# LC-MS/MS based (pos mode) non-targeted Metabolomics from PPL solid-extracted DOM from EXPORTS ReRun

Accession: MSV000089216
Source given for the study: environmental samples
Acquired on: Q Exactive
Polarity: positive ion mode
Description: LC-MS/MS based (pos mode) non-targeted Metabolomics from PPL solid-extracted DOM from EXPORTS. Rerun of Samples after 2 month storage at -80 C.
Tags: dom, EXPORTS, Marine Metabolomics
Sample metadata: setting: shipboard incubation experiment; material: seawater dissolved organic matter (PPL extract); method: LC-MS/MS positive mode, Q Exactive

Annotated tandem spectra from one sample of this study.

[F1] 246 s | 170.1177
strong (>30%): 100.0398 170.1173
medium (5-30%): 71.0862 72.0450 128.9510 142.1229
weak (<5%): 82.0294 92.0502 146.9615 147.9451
The ion is C9H16NO2+. Confidence 1.00.
Peak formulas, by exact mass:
m/z 71.0862 C5H11+ loss of C4H5NO2
m/z 72.0450 C3H6NO+ loss of C6H10O
m/z 100.0398 C4H6NO2+ loss of C5H10
m/z 142.1229 C8H16NO+ loss of CO
m/z 170.1173 C9H16NO2+ precursor

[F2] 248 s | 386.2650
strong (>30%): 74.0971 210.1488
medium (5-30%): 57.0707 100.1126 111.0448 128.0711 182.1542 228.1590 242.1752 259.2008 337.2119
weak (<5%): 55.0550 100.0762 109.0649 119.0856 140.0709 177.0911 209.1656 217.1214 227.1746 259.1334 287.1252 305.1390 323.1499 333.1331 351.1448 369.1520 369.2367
The ion is C19H36N3O5+. Confidence 0.94.
Peak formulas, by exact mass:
m/z 57.0707 C4H9+
m/z 74.0971 C4H12N+
m/z 100.1126 C6H14N+
m/z 111.0448 C6H7O2+
m/z 128.0711 C6H10NO2+
m/z 182.1542 C11H20NO+
m/z 210.1488 C12H20NO2+
m/z 242.1752 C13H24NO3+

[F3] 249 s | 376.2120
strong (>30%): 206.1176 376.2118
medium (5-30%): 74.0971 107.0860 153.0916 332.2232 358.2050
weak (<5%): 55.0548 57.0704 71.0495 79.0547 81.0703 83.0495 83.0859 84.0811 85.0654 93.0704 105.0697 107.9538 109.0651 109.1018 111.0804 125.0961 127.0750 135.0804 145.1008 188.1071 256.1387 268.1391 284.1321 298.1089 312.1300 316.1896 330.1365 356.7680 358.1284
The ion is C21H30NO5+. Confidence 0.97.
Peak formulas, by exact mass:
m/z 55.0548 C4H7+
m/z 57.0704 C4H9+
m/z 74.0971 C4H12N+
m/z 84.0811 C5H10N+
m/z 85.0654 C5H9O+
m/z 93.0704 C7H9+
m/z 107.0860 C8H11+
m/z 109.0651 C7H9O+
m/z 109.1018 C8H13+
m/z 125.0961 C8H13O+
m/z 127.0750 C7H11O2+
m/z 135.0804 C9H11O+
m/z 153.0916 C9H13O2+
m/z 188.1071 C12H14NO+
m/z 206.1176 C12H16NO2+
m/z 332.2232 C20H30NO3+ loss of CO2
m/z 376.2118 C21H30NO5+ precursor
